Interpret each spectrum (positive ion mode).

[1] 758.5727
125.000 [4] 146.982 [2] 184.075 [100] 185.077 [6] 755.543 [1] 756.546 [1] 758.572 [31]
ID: Fragments are those of a phosphatidylcholine. Mass fits PC 34:2, C42H80NO8P, as [M+H]+. RT = 10.6 min

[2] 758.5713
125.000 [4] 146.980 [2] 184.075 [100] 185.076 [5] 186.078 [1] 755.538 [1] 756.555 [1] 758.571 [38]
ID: Lipid: PC 34:2 (C42H80NO8P, [M+H]+). RT = 10.6 min

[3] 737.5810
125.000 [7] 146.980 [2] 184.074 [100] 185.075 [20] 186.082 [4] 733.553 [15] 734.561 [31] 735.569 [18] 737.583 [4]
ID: Composition C39H82N2O8P+; not identified further. (p = 0.90). RT = 10.7 min

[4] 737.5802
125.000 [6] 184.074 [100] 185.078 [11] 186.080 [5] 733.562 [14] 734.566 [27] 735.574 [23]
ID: Composition C39H82N2O8P+; not identified further. (p = 0.90). RT = 10.9 min

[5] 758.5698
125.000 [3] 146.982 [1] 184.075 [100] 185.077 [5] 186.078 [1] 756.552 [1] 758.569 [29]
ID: PC 34:2, C42H80NO8P, [M+H]+; phosphatidylcholine by its class-specific fragments. RT = 10.1 min

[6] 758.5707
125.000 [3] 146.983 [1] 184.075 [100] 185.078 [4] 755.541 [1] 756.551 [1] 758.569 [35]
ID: phosphatidylcholine; PC 34:2; C42H80NO8P; [M+H]+. RT = 10.1 min

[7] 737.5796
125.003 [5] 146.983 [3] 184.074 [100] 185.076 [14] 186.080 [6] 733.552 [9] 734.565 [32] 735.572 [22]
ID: Composition C39H82N2O8P+; not identified further. (p = 0.90). RT = 10.8 min

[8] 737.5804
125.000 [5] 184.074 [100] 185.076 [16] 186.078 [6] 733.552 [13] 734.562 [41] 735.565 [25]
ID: Composition C39H82N2O8P+; not identified further. (p = 0.90). RT = 9.9 min

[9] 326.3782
184.205 [2](C12H26N+) 186.222 [22](C12H28N+) 187.224 [2] 326.379 [100](C22H48N+ (precursor))
ID: Didecyl-dimethylammonium, CCCCCCCCCC[N+](C)(C)CCCCCCCCCC or a close isomer (C22H48N, [M]+). Class: Organonitrogen compounds. (p = 0.96). RT = 8.9 min.
Possible structures for C22H48N [M]+ (probability): Didecyl-dimethylammonium, CCCCCCCCCC[N+](C)(C)CCCCCCCCCC (0.96); none of these (0.04)

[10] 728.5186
124.996 [7] 146.981 [11](C2H5NaO4P+) 184.073 [100] 523.482 [4] 725.557 [4] 726.571 [5] 728.516 [13](C38H76NNaO8P+ (precursor))
ID: Composition C38H76NNaO8P+; not identified further. Class: Glycerophospholipids. Another ion of the same compound would help confirm this. (p = 0.96). RT = 9.7 min

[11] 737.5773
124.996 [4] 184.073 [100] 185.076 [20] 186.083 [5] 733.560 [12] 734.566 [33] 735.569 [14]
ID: Composition C39H82N2O8P+; not identified further. (p = 0.90). RT = 10.7 min

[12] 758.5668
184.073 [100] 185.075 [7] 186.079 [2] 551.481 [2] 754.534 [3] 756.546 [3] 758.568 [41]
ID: PC 34:2, C42H80NO8P, [M+H]+; phosphatidylcholine by its class-specific fragments. RT = 8.5 min

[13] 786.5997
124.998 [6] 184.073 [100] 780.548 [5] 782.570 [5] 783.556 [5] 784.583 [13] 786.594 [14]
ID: Level 3: PC 36:2 | C44H84NO8P | [M+H]+. Sum composition; the individual chains are not resolved. RT = 9.1 min

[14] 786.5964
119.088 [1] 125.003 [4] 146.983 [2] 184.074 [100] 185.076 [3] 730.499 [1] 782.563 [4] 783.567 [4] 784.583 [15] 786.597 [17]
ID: Composition C44H85NO8P+; not identified further. Class: Glycerophospholipids. (p = 1.00). RT = 9.8 min

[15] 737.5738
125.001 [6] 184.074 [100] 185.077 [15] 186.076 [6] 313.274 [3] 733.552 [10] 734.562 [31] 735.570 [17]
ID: No annotation. RT = 9.9 min

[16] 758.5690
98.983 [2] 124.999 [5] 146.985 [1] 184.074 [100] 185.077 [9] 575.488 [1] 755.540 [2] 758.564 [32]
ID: [M+H]+ of PC 34:2, C42H80NO8P (rule-based lipid annotation). Sum composition; the individual chains are not resolved. RT = 9.0 min

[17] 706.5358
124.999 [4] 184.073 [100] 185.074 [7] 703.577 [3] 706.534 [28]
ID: C38H77NO8P+; most likely C38H76NO8P as [M+H]+. No structure assigned. Class: Glycerophospholipids. (p = 0.97). RT = 9.7 min

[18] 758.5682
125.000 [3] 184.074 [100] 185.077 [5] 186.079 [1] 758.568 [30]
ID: Lipid PC 34:2 (C42H80NO8P, [M+H]+); chains and positions are not fixed. (p = 0.97). RT = 9.5 min

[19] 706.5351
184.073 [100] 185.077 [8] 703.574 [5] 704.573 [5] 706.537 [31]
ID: C38H77NO8P+; most likely C38H76NO8P as [M+H]+. No structure assigned. Class: Glycerophospholipids. (p = 1.00). RT = 9.2 min

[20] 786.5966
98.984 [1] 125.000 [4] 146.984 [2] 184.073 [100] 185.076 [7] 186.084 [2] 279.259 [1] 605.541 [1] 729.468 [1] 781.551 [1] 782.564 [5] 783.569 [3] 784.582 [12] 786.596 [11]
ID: Composition C44H85NO8P+; not identified further. Class: Glycerophospholipids. (p = 1.00). RT = 9.7 min

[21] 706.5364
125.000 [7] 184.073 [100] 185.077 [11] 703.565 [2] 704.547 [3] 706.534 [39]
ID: PC 30:0, C38H76NO8P, [M+H]+; phosphatidylcholine by its class-specific fragments. RT = 10.3 min

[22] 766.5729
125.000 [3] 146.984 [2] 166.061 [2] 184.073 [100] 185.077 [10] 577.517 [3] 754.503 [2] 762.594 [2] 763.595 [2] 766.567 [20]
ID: Composition C44H81NO7P+; not identified further. Class: Glycerophospholipids. (p = 1.00). RT = 9.9 min

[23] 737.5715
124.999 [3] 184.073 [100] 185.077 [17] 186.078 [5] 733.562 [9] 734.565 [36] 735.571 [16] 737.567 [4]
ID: Unassigned. RT = 10.2 min

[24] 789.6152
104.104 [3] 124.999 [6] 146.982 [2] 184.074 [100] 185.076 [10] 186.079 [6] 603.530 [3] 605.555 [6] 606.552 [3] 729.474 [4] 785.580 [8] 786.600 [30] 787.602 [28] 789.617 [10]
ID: Unassigned. RT = 10.1 min

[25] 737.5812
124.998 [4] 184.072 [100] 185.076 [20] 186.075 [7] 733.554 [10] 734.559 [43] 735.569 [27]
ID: Composition C39H82N2O8P+; not identified further. (p = 0.90). RT = 9.9 min

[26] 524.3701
104.107 [18](C5H14NO+) 105.111 [4] 125.001 [7] 166.061 [2] 181.030 [1] 184.073 [68] 185.076 [4] 258.109 [2] 341.304 [3](C21H41O3+) 342.305 [2] 465.226 [3] 506.358 [4](C26H53NO6P+ (loss of H2O)) 507.356 [1] 524.370 [100](C26H55NO7P+ (precursor))
ID: Level 3: LPC 18:0 | C26H54NO7P | [M+H]+. RT = 8.5 min

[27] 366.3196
133.087 [12] 151.094 [7] 177.110 [12] 195.122 [47](C8H19O5+) 196.124 [5] 199.205 [3] 243.234 [6] 349.294 [100](C19H41O5+ (loss of NH3)) 350.298 [32]
ID: C19H44NO5+; most likely C19H40O5 as [M+NH4]+. No structure assigned. Class: Organooxygen compounds. (p = 0.99). RT = 8.4 min.
Possible structures for C19H40O5 [M+NH4]+ (probability): 2-[2-[2-(2-undecoxyethoxy)ethoxy]ethoxy]ethanol, CCCCCCCCCCCOCCOCCOCCOCCO (0.16); 2-[2-[2-[2-(9-methyldecoxy)ethoxy]ethoxy]ethoxy]ethanol, CC(C)CCCCCCCCOCCOCCOCCOCCO (0.06); 2-[2-[2-[2-(8-methyldecoxy)ethoxy]ethoxy]ethoxy]ethanol, CCC(C)CCCCCCCOCCOCCOCCOCCO (0.04); none of these (0.74)

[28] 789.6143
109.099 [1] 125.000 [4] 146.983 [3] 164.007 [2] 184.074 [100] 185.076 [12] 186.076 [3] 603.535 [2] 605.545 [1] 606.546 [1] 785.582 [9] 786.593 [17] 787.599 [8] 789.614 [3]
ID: No annotation. RT = 10.7 min

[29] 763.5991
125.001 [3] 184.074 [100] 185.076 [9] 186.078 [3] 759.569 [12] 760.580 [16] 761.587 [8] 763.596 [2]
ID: Formula C41H83N2O8P ([M+H]+), rings plus double bonds: 2. No structure assigned. RT = 10.5 min

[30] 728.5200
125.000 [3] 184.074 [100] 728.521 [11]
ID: Composition C38H76NNaO8P+; not identified further. Class: Glycerophospholipids. Another ion of the same compound would help confirm this. (p = 0.98). RT = 10.2 min

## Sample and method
Sample origin: Homo sapiens
Mass spectrometer: maXis
Run details: clinical group: cystic fibrosis; extract: ethyl acetate:methanol:water 2:2:1; material: lung tissue
Data set: Cystic Fibrosis Human lung tissue
Tags: cystic fibrosis, human tissue, lung
